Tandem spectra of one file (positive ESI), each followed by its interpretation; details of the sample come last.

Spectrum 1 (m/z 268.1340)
89.9570	0.07
120.0813	0.24 C8H10N+
130.0656	0.23 C9H8N+
135.8392	0.04
160.9071	0.04
176.0711	0.06 C10H10NO2+ (C7H8 lost)
222.1285	1.00 C16H16N+ (CH2O2 lost)
223.1322	0.09
240.1389	0.11 C16H18NO+ (CO lost)
249.9980	0.05
Assignment: Ion formula C17H18NO2+; adduct and structure open. Possibly formed in the source. Retention time: 17.4 min.

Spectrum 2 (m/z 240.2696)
55.0544	0.53 C4H7+
69.0701	0.41 C5H9+
89.9539	0.07
97.1015	1.00 C7H13+
111.1172	0.35 C8H15+
114.8849	0.05
126.9658	0.06
143.8810	0.05
207.7534	0.08
240.2695	0.14 C16H34N+ (precursor)
Assignment: Ion formula C16H34N+; adduct and structure open. Retention time: 20.8 min.

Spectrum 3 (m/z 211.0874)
75.0136	0.02
86.0563	0.02
89.9539	0.04
98.0887	0.02
102.0541	0.03
169.0763	0.32 C11H9N2+ (C2H2O lost)
184.0372	0.02
184.1036	0.03
185.0710	0.07 C11H9N2O+ (C2H2 lost)
211.0867	1.00 C13H11N2O+ (precursor)
Assignment: C13H11N2O+; most likely C13H10N2O as [M+H]+. No structure assigned. Retention time: 14.8 min.
Structure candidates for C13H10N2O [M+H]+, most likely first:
  1-acetyl beta carboline, CC(=O)c1nccc2c1[nH]c1ccccc12: 0.14
  1-pyrido[4,3-b]indol-5-ylethanone, CC(=O)n1c2ccccc2c2cnccc21: 0.03
  1-(9H-pyrido[3,4-b]indol-3-yl)ethanone, CC(=O)c1cc2c(cn1)[nH]c1ccccc12: 0.03
  not listed: 0.80

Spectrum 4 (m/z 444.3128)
158.0607	0.11 C10H8NO+
159.0448	0.21 C10H7O2+
186.0558	0.31 C11H8NO2+
187.0399	0.08 C11H7O3+
188.0715	0.46 C11H10NO2+
204.0664	0.30 C11H10NO3+
216.0664	0.10 C12H10NO3+
218.0820	0.09 C12H12NO3+
240.2696	1.00 C16H34N+
408.2909	0.07 C27H38NO2+ (2 H2O lost)
Assignment: Ion formula C27H42NO4+; adduct and structure open. Retention time: 29.7 min.

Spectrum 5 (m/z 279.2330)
95.0860	0.17 C7H11+
147.1175	0.29 C11H15+
149.0239	0.35
149.1331	0.26 C11H17+
163.1488	0.28 C12H19+
165.1281	0.37 C11H17O+
173.1332	0.29
181.1592	0.20 C12H21O+ (C6H10O lost)
233.2270	0.24 C17H29+ (CH2O2 lost)
243.2115	1.00 C18H27+ (2 H2O lost)
Assignment: Ion formula C18H31O2+; adduct and structure open. Retention time: 19.0 min.

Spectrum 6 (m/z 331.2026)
159.0917	0.20 C10H11N2+ tryptophan immonium
187.0868	0.07 C11H11N2O+
188.0705	0.97 C11H10NO2+ (*C(Cc1c[nH]c2ccccc12)C(=O)O)
205.0972	1.00 C11H13N2O2+ (*NC(Cc1c[nH]c2ccccc12)C(=O)O)
267.1856	0.04
285.1958	0.48 C18H25N2O+ (CH2O2 lost)
Assignment: [M+H]+ of Trp-C8:0 (C19H26N2O3); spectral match. CCCCCCCC(=O)NC(Cc1c[nH]c2ccccc12)C(=O)O. Retention time: 17.7 min.

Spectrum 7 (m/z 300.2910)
95.0857	0.06 C7H11+
135.1169	0.10 C10H15+
211.2061	0.10 C14H27O+ (C4H11NO lost)
247.2424	0.07 C18H31+ (2 H2O + NH3 lost)
252.2687	0.93 C17H34N+ (CH4O2 lost)
253.2720	0.17
264.2688	1.00 C18H34N+ (2 H2O lost)
265.2527	0.19 C18H33O+ (H2O + NH3 lost)
265.2724	0.18
284.0663	0.13
Assignment: C18H38NO2+; most likely C18H37NO2 as [M+H]+. No structure assigned. Retention time: 20.5 min.

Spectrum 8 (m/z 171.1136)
84.9598	0.82
86.0966	0.69 C5H12N+ (C3H3NO2 lost)
89.9504	0.12
97.0650	0.15 C6H9O+ (C2H6N2O lost)
98.0965	0.41 C6H12N+ (C2H3NO2 lost)
114.0918	0.12 C6H12NO+ (C2H3NO lost)
125.9863	0.24
126.0915	1.00 C7H12NO+ (CH3NO lost)
143.1180	0.53 C7H15N2O+ (CO lost)
143.9968	0.37
Assignment: C8H15N2O2+; most likely C8H14N2O2 as [M+H]+. No structure assigned. Retention time: 3.3 min.
Structure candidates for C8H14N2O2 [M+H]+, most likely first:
  5,5-diethyl-1,3-diazinane-4,6-dione, CCC1(CC)C(=O)NCNC1=O: 0.13
  3,3-diethylpiperazine-2,5-dione, CCC1(CC)NC(=O)CNC1=O: 0.06
  3-(2-methylpropyl)piperazine-2,5-dione, CC(C)CC1NC(=O)CNC1=O: 0.04
  3,3-diethylpiperazine-2,6-dione, CCC1(CC)NCC(=O)NC1=O: 0.04
  not listed: 0.73

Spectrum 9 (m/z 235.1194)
110.0715	0.82 C5H8N3+
138.0663	0.04 C6H8N3O+ (C5H7NO lost)
162.1028	1.00 C9H12N3+ (C2H3NO2 lost)
163.1056	0.05
166.0612	0.51 C7H8N3O2+ (C4H7N lost)
190.0979	0.14 C10H12N3O+ (CH3NO lost)
207.1243	0.43 C10H15N4O+ (CO lost)
235.1186	0.06 C11H15N4O2+ (precursor)
Assignment: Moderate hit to Cyclo(his-pro), C1CCC2C(=O)NC(Cc3cnc[nH]3)C(=O)N12; C11H14N4O2 as [M+H]+. The formula is firmer than the structure. Belongs to Organic acids and derivatives > Carboxylic acids and derivatives. Retention time: 1.3 min.

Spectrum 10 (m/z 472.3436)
159.0448	0.12 C10H7O2+
186.0556	0.19 C11H8NO2+
188.0715	0.33 C11H10NO2+
204.0663	0.23 C11H10NO3+
216.0667	0.07 C12H10NO3+
268.3008	1.00 C18H38N+
284.0675	0.09
389.7964	0.06
426.3355	0.06
436.3211	0.12 C29H42NO2+ (2 H2O lost)
Assignment: Tentative composition C29H46NO4+. Retention time: 32.5 min.

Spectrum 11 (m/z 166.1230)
84.9598	0.37
121.0648	1.00 C8H9O+ (C2H7N lost)
122.0682	0.07
125.9863	0.13
130.0670	0.04
143.9968	0.14
166.1225	0.06 C10H16NO+ (precursor)
Assignment: Ion formula C10H16NO+; adduct and structure open. Retention time: 1.5 min.

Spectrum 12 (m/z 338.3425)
135.1175	0.06 C10H15+
149.1331	0.10 C11H17+
163.1490	0.06 C12H19+
177.1644	0.06 C13H21+
191.1801	0.05
240.2328	0.05 C15H30NO+ (C7H14 lost)
254.2478	0.05 C16H32NO+ (C6H12 lost)
282.2801	0.05 C18H36NO+ (C4H8 lost)
284.0669	0.06
303.3055	1.00 C22H39+ (H2O + NH3 lost)
Assignment: Ion formula C22H44NO+; adduct and structure open. Retention time: 36.5 min.

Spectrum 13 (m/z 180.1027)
112.0758	1.00 C6H10NO+ (C4H4O lost)
120.0810	0.06 C8H10N+ (C2H4O2 lost)
121.0649	0.11 C8H9O+ (C2H5NO lost)
138.0915	0.12 C8H12NO+ (C2H2O lost)
Assignment: C10H14NO2+; most likely C10H13NO2 as [M+H]+. No structure assigned. Retention time: 6.5 min.
Structure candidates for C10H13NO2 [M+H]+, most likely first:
  1-(1,3,3a,4,7,7a-hexahydro-4,7-epoxyisoindol-2-yl)ethanone, CC(=O)N1CC2C3C=CC(O3)C2C1: 0.34
  not listed: 0.66

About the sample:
Organism or sample type: Rhodococcus
Strain: KRD196
Project: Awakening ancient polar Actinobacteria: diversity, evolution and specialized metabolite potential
